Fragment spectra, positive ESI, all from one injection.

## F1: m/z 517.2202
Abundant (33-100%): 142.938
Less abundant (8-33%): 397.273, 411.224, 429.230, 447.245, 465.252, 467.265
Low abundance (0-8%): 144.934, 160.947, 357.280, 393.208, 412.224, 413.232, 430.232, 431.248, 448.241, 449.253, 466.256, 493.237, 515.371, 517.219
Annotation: Unknown. Retention 5.8 min.

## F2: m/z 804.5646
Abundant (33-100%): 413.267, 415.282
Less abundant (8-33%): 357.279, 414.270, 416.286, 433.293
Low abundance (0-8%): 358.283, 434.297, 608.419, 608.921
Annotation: Not annotated. Retention 6.4 min.

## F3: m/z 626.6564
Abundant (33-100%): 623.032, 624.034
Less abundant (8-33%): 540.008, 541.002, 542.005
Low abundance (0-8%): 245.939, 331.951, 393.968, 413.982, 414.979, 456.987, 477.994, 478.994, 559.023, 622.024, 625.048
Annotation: Not annotated. Retention 9.8 min.

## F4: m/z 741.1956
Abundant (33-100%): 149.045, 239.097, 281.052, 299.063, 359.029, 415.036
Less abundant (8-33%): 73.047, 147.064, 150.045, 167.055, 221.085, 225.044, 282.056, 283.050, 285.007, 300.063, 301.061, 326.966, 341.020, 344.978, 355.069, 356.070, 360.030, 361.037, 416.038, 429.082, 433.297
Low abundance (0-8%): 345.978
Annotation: No confident match or formula. Retention 10.2 min.

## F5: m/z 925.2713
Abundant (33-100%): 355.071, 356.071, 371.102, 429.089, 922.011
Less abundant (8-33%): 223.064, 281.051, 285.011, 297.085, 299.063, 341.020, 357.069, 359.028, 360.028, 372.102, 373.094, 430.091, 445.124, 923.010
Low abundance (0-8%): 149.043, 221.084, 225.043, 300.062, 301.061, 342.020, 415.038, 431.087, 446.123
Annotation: Unknown. Retention 11.1 min.

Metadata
Source: Acinonyx jubatus
Mass spectrometer: maXis
Preparation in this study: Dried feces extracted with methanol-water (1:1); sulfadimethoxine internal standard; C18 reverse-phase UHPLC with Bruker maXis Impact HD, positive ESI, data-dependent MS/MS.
Run details: treatment: diet change to new meat diet; health: healthy; material: feces; method: C18 positive ESI maXis
Project: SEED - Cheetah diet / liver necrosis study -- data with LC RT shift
